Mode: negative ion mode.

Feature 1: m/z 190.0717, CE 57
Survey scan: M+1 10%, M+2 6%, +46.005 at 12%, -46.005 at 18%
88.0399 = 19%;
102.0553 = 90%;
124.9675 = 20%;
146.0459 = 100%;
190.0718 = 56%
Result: Composition C7H12NO5-; not identified further. Confidence 0.99. Elutes at 187 s.
Peak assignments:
- 88.0399 C3H6NO2-
- 102.0553 C4H8NO2- (loss of C3H4O3)
- 146.0459 C5H8NO4- (loss of C2H4O)
- 190.0718 precursor

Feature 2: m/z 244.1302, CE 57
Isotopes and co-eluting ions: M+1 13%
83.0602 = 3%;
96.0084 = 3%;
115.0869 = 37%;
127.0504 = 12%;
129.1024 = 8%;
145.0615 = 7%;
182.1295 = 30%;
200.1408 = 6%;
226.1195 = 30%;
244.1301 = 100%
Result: Composition C10H18N3O4-; not identified further. Confidence 1.00. Elutes at 164 s.
Peak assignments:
- 83.0602 C4H7N2-
- 96.0084 C4H2NO2-
- 115.0869 C5H11N2O-
- 127.0504 C5H7N2O2-
- 129.1024 C6H13N2O-
- 145.0615 C5H9N2O3- (loss of C5H9NO)
- 182.1295 C9H16N3O- (loss of CH2O3)
- 200.1408 C9H18N3O2- (loss of CO2)
- 226.1195 C10H16N3O3- (loss of H2O)
- 244.1301 precursor

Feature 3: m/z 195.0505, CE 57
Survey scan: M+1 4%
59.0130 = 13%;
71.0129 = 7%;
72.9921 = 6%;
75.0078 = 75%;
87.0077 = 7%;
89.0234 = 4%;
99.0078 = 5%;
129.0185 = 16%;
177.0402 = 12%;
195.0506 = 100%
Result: Formula C6H12O7, ion [M-H]-. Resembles Gluconic acid (O=C(O)C(O)C(O)C(O)C(O)CO) but not peak for peak; possibly an isomer. Stereochemistry is not determined. Elutes at 166 s.
Peak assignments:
- 59.0130 C2H3O2-
- 71.0129 C3H3O2-
- 72.9921 C2HO3-
- 75.0078 C2H3O3-
- 87.0077 C3H3O3-
- 89.0234 C3H5O3-
- 99.0078 C4H3O3- (loss of C2H8O4)
- 129.0185 C5H5O4- (loss of CH6O3)
- 177.0402 C6H9O6- (loss of H2O)
- 195.0506 precursor

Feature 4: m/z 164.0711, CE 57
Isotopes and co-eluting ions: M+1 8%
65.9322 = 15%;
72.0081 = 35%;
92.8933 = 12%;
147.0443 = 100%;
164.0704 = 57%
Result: Likely formula C9H11NO2 ([M-H]-, ion C9H10NO2-). Confidence 0.96. Elutes at 193 s.
Peak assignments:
- 72.0081 C2H2NO2- (loss of C7H8)
- 147.0443 C9H7O2- (loss of NH3)
- 164.0704 precursor
Possible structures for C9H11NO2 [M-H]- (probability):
- Phenylalanine, NC(Cc1ccccc1)C(=O)O 0.36
- something else 0.64

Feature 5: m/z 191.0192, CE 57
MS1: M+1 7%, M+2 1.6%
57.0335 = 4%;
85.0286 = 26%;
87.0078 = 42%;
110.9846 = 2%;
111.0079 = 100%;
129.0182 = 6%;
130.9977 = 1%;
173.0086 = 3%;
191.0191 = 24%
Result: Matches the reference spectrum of Citric acid. Formula C6H8O7, ion [M-H]-, structure O=C(O)CC(O)(CC(=O)O)C(=O)O. Isomers are not excluded. Elutes at 166 s.
Peak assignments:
- 57.0335 C3H5O-
- 85.0286 C4H5O2-
- 87.0078 C3H3O3-
- 111.0079 C5H3O3- (loss of CH4O4)
- 129.0182 C5H5O4- (loss of CH2O3)
- 130.9977 C4H3O5- (*C(O)(CC(=O)O)C(=O)O)
- 173.0086 C6H5O6- (loss of H2O)
- 191.0191 precursor

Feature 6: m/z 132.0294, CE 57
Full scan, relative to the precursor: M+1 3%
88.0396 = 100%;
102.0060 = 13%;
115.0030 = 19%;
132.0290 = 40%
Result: Composition C4H6NO4-; not identified further. May be an in-source fragment. Confidence 1.00. Elutes at 183 s.
Peak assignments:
- 88.0396 C3H6NO2- (loss of CO2)
- 115.0030 C4H3O4- (loss of NH3)
- 132.0290 precursor

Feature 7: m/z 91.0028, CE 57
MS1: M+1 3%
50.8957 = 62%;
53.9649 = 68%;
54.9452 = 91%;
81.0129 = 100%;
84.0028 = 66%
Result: Unknown. Elutes at 171 s.

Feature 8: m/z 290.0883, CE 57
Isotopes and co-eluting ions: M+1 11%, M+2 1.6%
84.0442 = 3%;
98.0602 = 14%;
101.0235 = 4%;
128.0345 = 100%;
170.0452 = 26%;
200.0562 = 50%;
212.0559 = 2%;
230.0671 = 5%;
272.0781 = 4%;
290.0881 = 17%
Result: Likely formula C11H17NO8 ([M-H]-, ion C11H16NO8-). Confidence 0.99. Elutes at 165 s.
Peak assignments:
- 98.0602 C5H8NO-
- 128.0345 C5H6NO3-
- 170.0452 C7H8NO4-
- 200.0562 C8H10NO5- (loss of C3H6O3)
- 230.0671 C9H12NO6- (loss of C2H4O2)
- 290.0881 precursor
Possible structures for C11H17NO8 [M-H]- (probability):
- N-Fructosyl pyroglutamate, O=C(O)C1CCC(=O)N1CC1(O)OC(CO)C(O)C1O 0.30
- O=C(O)C1CCC(=O)N1CC1(O)OCC(O)C(O)C1O 0.17
- O=C(CN1C(=O)CCC1C(=O)O)C(O)C(O)C(O)CO 0.05
- something else 0.48

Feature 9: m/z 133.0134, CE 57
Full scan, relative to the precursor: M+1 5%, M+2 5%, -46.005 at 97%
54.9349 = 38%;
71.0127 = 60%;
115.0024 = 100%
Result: Composition C4H5O5-; not identified further. Confidence 0.99. Elutes at 195 s.
Peak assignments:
- 71.0127 C3H3O2- (loss of CH2O3)
- 115.0024 C4H3O4- (loss of H2O)

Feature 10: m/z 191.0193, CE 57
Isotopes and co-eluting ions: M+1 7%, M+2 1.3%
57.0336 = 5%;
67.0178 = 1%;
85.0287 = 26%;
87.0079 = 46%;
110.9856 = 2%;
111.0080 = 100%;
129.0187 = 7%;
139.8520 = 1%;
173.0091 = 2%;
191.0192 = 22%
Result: [M-H]-, C6H8O7, C(C(=O)O)C(O)(CC(=O)O)C(=O)O, Citric acid [level 2]. Elutes at 171 s.
Peak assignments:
- 57.0336 C3H5O-
- 85.0287 C4H5O2-
- 87.0079 C3H3O3-
- 111.0080 C5H3O3- (loss of CH4O4)
- 129.0187 C5H5O4- (loss of CH2O3)
- 173.0091 C6H5O6- (loss of H2O)
- 191.0192 precursor

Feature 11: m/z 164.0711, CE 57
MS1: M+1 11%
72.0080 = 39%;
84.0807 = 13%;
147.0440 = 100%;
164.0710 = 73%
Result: Likely formula C9H11NO2 ([M-H]-, ion C9H10NO2-). Confidence 0.92. Elutes at 197 s.
Peak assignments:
- 72.0080 C2H2NO2- (loss of C7H8)
- 147.0440 C9H7O2- (loss of NH3)
- 164.0710 precursor
Possible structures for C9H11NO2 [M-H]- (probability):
- Phenylalanine, NC(Cc1ccccc1)C(=O)O 0.30
- something else 0.70

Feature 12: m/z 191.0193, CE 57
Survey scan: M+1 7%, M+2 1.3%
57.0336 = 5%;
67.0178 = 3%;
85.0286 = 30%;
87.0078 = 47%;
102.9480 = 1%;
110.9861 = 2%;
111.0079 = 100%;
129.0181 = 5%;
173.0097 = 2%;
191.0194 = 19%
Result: Level 2: Citric acid | C6H8O7 | [M-H]- | O=C(O)CC(O)(CC(=O)O)C(=O)O. Elutes at 184 s.
Peak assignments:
- 57.0336 C3H5O-
- 85.0286 C4H5O2-
- 87.0078 C3H3O3-
- 111.0079 C5H3O3- (loss of CH4O4)
- 129.0181 C5H5O4- (loss of CH2O3)
- 191.0194 precursor

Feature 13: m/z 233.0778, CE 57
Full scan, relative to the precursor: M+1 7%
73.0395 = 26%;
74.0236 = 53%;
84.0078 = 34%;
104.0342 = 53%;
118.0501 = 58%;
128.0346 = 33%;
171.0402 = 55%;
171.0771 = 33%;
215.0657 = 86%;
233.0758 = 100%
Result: Likely formula C8H14N2O6 ([M-H]-, ion C8H13N2O6-). Likely class: Carboxylic acids and derivatives. Confidence 0.99. Elutes at 178 s.
Peak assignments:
- 73.0395 C2H5N2O-
- 74.0236 C2H4NO2-
- 84.0078 C3H2NO2-
- 104.0342 C3H6NO3-
- 118.0501 C4H8NO3-
- 128.0346 C5H6NO3-
- 171.0402 C6H7N2O4- (loss of C2H6O2)
- 171.0771 C7H11N2O3- (loss of CH2O3)
- 215.0657 C8H11N2O5- (loss of H2O)
- 233.0758 precursor
Possible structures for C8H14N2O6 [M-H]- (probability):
- aspartylthreonine, CC(O)C(NC(=O)C(N)CC(=O)O)C(=O)O 0.35
- H-glu-ser-oh, NC(CCC(=O)O)C(=O)NC(CO)C(=O)O 0.04
- beta-aspartyl-threonine, CC(O)C(NC(=O)CC(N)C(=O)O)C(=O)O 0.03
- something else 0.58

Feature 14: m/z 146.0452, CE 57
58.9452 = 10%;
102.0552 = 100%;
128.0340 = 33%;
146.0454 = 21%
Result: Composition C5H8NO4-; not identified further. May be an in-source fragment. Confidence 1.00. Elutes at 179 s.
Peak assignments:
- 102.0552 C4H8NO2- (loss of CO2)
- 128.0340 C5H6NO3- (loss of H2O)
- 146.0454 precursor

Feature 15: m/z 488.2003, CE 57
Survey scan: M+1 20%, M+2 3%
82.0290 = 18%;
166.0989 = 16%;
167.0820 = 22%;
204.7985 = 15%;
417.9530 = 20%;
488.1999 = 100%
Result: No confident match or formula. Elutes at 179 s.

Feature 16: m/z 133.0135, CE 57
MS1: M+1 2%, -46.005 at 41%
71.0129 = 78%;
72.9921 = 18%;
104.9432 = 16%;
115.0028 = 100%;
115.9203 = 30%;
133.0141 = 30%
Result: Composition C4H5O5-; not identified further. Confidence 1.00. Elutes at 182 s.
Peak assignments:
- 71.0129 C3H3O2- (loss of CH2O3)
- 72.9921 C2HO3- (loss of C2H4O2)
- 115.0028 C4H3O4- (loss of H2O)
- 133.0141 precursor

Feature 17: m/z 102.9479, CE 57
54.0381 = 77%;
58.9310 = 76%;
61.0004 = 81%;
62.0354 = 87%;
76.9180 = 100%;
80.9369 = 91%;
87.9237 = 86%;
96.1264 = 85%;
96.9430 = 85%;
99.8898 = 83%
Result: No confident match or formula. Elutes at 191 s.

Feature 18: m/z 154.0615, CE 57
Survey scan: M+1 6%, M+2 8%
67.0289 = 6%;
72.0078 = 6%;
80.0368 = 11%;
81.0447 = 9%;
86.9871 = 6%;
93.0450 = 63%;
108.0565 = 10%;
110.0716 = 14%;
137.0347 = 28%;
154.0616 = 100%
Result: C6H9N3O2, seen as [M-H]-. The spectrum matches histidine, NC(Cc1cnc[nH]1)C(=O)O (MSI level 2). Elutes at 180 s.
Peak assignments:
- 72.0078 C2H2NO2- (loss of C4H6N2)
- 81.0447 C4H5N2- (*Cc1cnc[nH]1)
- 93.0450 C5H5N2- (loss of CH3NO2)
- 108.0565 C5H6N3- (loss of CH2O2)
- 110.0716 C5H8N3- (loss of CO2)
- 137.0347 C6H5N2O2- (loss of NH3)
- 154.0616 precursor

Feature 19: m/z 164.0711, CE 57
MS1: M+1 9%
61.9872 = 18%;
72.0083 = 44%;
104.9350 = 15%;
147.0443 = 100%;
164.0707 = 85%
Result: Composition C9H10NO2-; not identified further. Likely class: Carboxylic acids and derivatives. Confidence 0.98. Elutes at 210 s.
Peak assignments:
- 72.0083 C2H2NO2- (loss of C7H8)
- 147.0443 C9H7O2- (loss of NH3)
- 164.0707 precursor

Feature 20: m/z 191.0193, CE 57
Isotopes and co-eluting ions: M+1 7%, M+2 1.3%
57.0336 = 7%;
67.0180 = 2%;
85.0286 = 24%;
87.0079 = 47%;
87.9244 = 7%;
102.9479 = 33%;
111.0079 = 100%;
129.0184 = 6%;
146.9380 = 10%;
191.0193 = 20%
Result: Putatively Citric acid (C6H8O7, [M-H]-): O=C(O)CC(O)(CC(=O)O)C(=O)O. Elutes at 206 s.
Peak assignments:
- 57.0336 C3H5O-
- 85.0286 C4H5O2-
- 87.0079 C3H3O3-
- 111.0079 C5H3O3- (loss of CH4O4)
- 129.0184 C5H5O4- (loss of CH2O3)
- 191.0193 precursor

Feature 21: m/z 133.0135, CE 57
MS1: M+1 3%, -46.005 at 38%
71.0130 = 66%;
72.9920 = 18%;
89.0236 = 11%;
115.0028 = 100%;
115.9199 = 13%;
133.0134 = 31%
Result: Composition C4H5O5-; not identified further. Likely class: Hydroxy acids and derivatives. Confidence 1.00. Elutes at 169 s.
Peak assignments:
- 71.0130 C3H3O2- (loss of CH2O3)
- 72.9920 C2HO3- (loss of C2H4O2)
- 89.0236 C3H5O3- (loss of CO2)
- 115.0028 C4H3O4- (loss of H2O)
- 133.0134 precursor

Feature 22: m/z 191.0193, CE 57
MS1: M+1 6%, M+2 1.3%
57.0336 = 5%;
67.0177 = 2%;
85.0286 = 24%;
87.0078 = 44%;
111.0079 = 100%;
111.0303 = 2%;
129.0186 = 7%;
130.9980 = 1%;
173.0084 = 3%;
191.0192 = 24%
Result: C6H8O7, seen as [M-H]-. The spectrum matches Citric acid, C(=O)(O)CC(O)(CC(=O)O)C(=O)O (MSI level 2). Elutes at 180 s.
Peak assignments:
- 57.0336 C3H5O-
- 67.0177 C4H3O-
- 85.0286 C4H5O2-
- 87.0078 C3H3O3-
- 111.0079 C5H3O3- (loss of CH4O4)
- 129.0186 C5H5O4- (loss of CH2O3)
- 130.9980 C4H3O5- (*C(O)(CC(=O)O)C(=O)O)
- 173.0084 C6H5O6- (loss of H2O)
- 191.0192 precursor

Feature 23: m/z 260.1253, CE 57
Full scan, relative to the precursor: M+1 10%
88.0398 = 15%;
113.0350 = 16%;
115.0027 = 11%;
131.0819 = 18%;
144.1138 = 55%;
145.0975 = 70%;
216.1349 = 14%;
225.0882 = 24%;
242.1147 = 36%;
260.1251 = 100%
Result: Likely formula C10H19N3O5 ([M-H]-, ion C10H18N3O5-). Confidence 0.97. Elutes at 182 s.
Peak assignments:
- 88.0398 C3H6NO2-
- 113.0350 C4H5N2O2-
- 115.0027 C4H3O4-
- 131.0819 C5H11N2O2-
- 144.1138 C6H14N3O-
- 145.0975 C6H13N2O2-
- 216.1349 C9H18N3O3- (loss of CO2)
- 225.0882 C10H13N2O4- (loss of H2O + NH3)
- 242.1147 C10H16N3O4- (loss of H2O)
- 260.1251 precursor
Possible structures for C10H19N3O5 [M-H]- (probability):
- Alpha-Aspartyl-lysine, NCCCCC(NC(=O)C(N)CC(=O)O)C(=O)O 0.30
- H-Lys-Asp-OH, NCCCCC(N)C(=O)NC(CC(=O)O)C(=O)O 0.06
- NC(CCCCNC(=O)C(N)CC(=O)O)C(=O)O 0.05
- something else 0.59

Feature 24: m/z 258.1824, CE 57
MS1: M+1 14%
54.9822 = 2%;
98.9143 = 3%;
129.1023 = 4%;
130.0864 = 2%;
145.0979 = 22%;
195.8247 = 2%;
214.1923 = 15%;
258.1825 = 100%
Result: Likely formula C12H25N3O3 ([M-H]-, ion C12H24N3O3-). Likely class: Carboxylic acids and derivatives. Confidence 0.98. Elutes at 172 s.
Peak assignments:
- 129.1023 C6H13N2O-
- 130.0864 C6H12NO2-
- 145.0979 C6H13N2O2-
- 214.1923 C11H24N3O- (loss of CO2)
- 258.1825 precursor
Possible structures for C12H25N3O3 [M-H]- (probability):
- isoleucyl-lysine, CCC(C)C(N)C(=O)NC(CCCCN)C(=O)O 0.19
- leucyllysine, CC(C)CC(N)C(=O)NC(CCCCN)C(=O)O 0.12
- 2-amino-6-(6-aminohexanoylamino)hexanoic acid, NCCCCCC(=O)NCCCCC(N)C(=O)O 0.04
- something else 0.65

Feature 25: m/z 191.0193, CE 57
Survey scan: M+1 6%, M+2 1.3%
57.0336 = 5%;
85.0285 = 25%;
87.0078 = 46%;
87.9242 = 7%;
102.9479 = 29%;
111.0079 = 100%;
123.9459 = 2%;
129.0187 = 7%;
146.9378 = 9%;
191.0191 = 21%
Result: Putatively Citric acid (C6H8O7, [M-H]-): O=C(O)CC(O)(CC(=O)O)C(=O)O Stereochemistry is not determined. Elutes at 210 s.
Peak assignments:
- 57.0336 C3H5O-
- 85.0285 C4H5O2-
- 87.0078 C3H3O3-
- 111.0079 C5H3O3- (loss of CH4O4)
- 129.0187 C5H5O4- (loss of CH2O3)
- 191.0191 precursor

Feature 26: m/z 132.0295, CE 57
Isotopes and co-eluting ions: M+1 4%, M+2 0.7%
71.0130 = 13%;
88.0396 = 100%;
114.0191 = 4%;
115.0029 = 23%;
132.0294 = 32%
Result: Composition C4H6NO4-; not identified further. May be an in-source fragment. Confidence 0.92. Elutes at 178 s.
Peak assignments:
- 71.0130 C3H3O2- (loss of CH3NO2)
- 88.0396 C3H6NO2- (loss of CO2)
- 114.0191 C4H4NO3- (loss of H2O)
- 115.0029 C4H3O4- (loss of NH3)
- 132.0294 precursor

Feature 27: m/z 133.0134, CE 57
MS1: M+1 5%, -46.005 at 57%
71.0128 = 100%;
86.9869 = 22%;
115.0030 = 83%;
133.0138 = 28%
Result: Composition C4H5O5-; not identified further. Confidence 0.98. Elutes at 186 s.
Peak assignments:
- 71.0128 C3H3O2- (loss of CH2O3)
- 115.0030 C4H3O4- (loss of H2O)
- 133.0138 precursor

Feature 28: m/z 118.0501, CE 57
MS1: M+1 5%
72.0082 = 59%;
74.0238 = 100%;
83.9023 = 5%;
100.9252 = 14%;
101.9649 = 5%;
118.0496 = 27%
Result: C4H9NO3, seen as [M-H]-; assigned to threonine, CC(O)C(N)C(=O)O. Likely class: Carboxylic acids and derivatives. Confidence 0.93. Elutes at 167 s.
Peak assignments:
- 72.0082 C2H2NO2- (loss of C2H6O)
- 74.0238 C2H4NO2- glycinate
- 118.0496 precursor
Possible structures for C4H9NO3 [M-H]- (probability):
- threonine, CC(O)C(N)C(=O)O 0.93
- something else 0.07

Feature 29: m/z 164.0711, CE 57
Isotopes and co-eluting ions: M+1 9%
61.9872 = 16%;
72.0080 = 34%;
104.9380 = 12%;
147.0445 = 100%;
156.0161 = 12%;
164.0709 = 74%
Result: Composition C9H10NO2-; not identified further. Likely class: Carboxylic acids and derivatives. Confidence 0.98. Elutes at 205 s.
Peak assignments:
- 72.0080 C2H2NO2- (loss of C7H8)
- 147.0445 C9H7O2- (loss of NH3)
- 164.0709 precursor

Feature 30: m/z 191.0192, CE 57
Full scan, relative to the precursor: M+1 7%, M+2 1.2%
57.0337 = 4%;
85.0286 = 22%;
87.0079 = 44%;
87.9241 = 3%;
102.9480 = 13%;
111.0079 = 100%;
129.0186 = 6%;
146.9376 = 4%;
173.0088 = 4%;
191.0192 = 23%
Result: [M-H]-, C6H8O7, O=C(O)CC(O)(CC(=O)O)C(=O)O, Citric acid [level 2]. Elutes at 193 s.
Peak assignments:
- 57.0337 C3H5O-
- 85.0286 C4H5O2-
- 87.0079 C3H3O3-
- 111.0079 C5H3O3- (loss of CH4O4)
- 129.0186 C5H5O4- (loss of CH2O3)
- 173.0088 C6H5O6- (loss of H2O)
- 191.0192 precursor

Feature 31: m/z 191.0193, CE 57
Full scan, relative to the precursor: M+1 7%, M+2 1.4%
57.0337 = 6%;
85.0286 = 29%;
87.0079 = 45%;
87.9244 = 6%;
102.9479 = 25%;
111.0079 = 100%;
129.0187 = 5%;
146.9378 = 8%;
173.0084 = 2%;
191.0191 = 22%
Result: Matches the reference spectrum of Citric acid. Formula C6H8O7, ion [M-H]-, structure O=C(O)CC(O)(CC(=O)O)C(=O)O. Elutes at 198 s.
Peak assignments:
- 57.0337 C3H5O-
- 85.0286 C4H5O2-
- 87.0079 C3H3O3-
- 111.0079 C5H3O3- (loss of CH4O4)
- 129.0187 C5H5O4- (loss of CH2O3)
- 173.0084 C6H5O6- (loss of H2O)
- 191.0191 precursor

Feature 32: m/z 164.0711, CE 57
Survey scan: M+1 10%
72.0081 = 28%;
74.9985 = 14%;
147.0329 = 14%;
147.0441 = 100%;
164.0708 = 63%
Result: C9H11NO2, seen as [M-H]-; assigned to Phenylalanine, NC(Cc1ccccc1)C(=O)O. Likely class: Carboxylic acids and derivatives. Confidence 0.94. Elutes at 188 s.
Peak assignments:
- 72.0081 C2H2NO2- (loss of C7H8)
- 147.0441 C9H7O2- (loss of NH3)
- 164.0708 precursor
Possible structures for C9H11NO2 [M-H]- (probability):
- Phenylalanine, NC(Cc1ccccc1)C(=O)O 0.94
- something else 0.06

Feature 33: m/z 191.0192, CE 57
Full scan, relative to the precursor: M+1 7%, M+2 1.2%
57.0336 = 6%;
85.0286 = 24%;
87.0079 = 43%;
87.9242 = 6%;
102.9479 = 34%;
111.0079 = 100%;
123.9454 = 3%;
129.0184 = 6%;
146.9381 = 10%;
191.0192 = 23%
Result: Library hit: Citric acid; C6H8O7; [M-H]-; C(C(=O)O)C(O)(CC(=O)O)C(=O)O. Elutes at 202 s.
Peak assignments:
- 57.0336 C3H5O-
- 85.0286 C4H5O2-
- 87.0079 C3H3O3-
- 111.0079 C5H3O3- (loss of CH4O4)
- 129.0184 C5H5O4- (loss of CH2O3)
- 191.0192 precursor

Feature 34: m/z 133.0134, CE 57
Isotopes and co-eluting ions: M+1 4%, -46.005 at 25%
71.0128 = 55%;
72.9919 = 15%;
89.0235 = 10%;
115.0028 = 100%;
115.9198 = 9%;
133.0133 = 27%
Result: Composition C4H5O5-; not identified further. Confidence 0.92. Elutes at 164 s.
Peak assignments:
- 71.0128 C3H3O2- (loss of CH2O3)
- 72.9919 C2HO3- (loss of C2H4O2)
- 89.0235 C3H5O3- (loss of CO2)
- 115.0028 C4H3O4- (loss of H2O)
- 133.0133 precursor

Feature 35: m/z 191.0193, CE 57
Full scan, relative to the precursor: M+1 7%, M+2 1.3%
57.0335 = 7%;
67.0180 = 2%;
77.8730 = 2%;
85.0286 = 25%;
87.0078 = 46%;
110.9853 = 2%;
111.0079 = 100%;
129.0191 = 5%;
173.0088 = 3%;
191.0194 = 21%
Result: C6H8O7, seen as [M-H]-. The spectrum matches Citric acid, O=C(O)CC(O)(CC(=O)O)C(=O)O (MSI level 2). Elutes at 175 s.
Peak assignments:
- 57.0335 C3H5O-
- 85.0286 C4H5O2-
- 87.0078 C3H3O3-
- 111.0079 C5H3O3- (loss of CH4O4)
- 129.0191 C5H5O4- (loss of CH2O3)
- 173.0088 C6H5O6- (loss of H2O)
- 191.0194 precursor

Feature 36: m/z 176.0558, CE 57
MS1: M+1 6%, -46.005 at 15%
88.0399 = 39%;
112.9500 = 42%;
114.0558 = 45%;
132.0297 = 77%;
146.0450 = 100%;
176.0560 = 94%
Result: Composition C6H10NO5-; not identified further. Confidence 1.00. Elutes at 187 s.
Peak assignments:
- 88.0399 C3H6NO2- (loss of C3H4O3)
- 114.0558 C5H8NO2- (loss of CH2O3)
- 132.0297 C4H6NO4- (loss of C2H4O)
- 146.0450 C5H8NO4- (loss of CH2O)
- 176.0560 precursor

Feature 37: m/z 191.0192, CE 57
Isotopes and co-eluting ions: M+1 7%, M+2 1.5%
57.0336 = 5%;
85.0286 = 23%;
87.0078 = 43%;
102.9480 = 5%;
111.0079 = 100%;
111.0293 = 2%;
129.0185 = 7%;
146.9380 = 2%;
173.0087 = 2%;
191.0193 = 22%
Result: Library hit: Citric acid; C6H8O7; [M-H]-; O=C(O)CC(O)(CC(=O)O)C(=O)O. Isomers are not excluded. Elutes at 188 s.
Peak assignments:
- 57.0336 C3H5O-
- 85.0286 C4H5O2-
- 87.0078 C3H3O3-
- 111.0079 C5H3O3- (loss of CH4O4)
- 129.0185 C5H5O4- (loss of CH2O3)
- 173.0087 C6H5O6- (loss of H2O)
- 191.0193 precursor

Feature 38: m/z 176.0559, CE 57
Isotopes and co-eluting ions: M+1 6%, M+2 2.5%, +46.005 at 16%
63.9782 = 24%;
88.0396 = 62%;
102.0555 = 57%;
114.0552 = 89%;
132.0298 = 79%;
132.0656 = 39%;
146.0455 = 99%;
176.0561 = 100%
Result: Likely formula C6H11NO5 ([M-H]-, ion C6H10NO5-). Likely class: Carboxylic acids and derivatives. Confidence 0.98. Elutes at 182 s.
Peak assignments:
- 88.0396 C3H6NO2- (loss of C3H4O3)
- 102.0555 C4H8NO2- (loss of C2H2O3)
- 114.0552 C5H8NO2- (loss of CH2O3)
- 132.0298 C4H6NO4- (loss of C2H4O)
- 132.0656 C5H10NO3- (loss of CO2)
- 146.0455 C5H8NO4- (loss of CH2O)
- 176.0561 precursor
Possible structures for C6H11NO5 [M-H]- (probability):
- 3-hydroxy-2-[[(2S)-2-hydroxypropanoyl]amino]propanoic acid, CC(O)C(=O)NC(CO)C(=O)O (in silico) 0.15
- CC(NC(CO)C(=O)O)C(=O)O (in silico) 0.04
- 2-(carboxymethylamino)-3-hydroxybutanoic acid, CC(O)C(NCC(=O)O)C(=O)O 0.04
- something else 0.77

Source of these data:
Mass spectrometer: Thermo Q Exactive HF hybrid Orbitrap
This injection: medium: Brain Heart Infusion; material: bacterial growth medium; run type: medium control; treatment: Atropine; dose: 20 µM
Study: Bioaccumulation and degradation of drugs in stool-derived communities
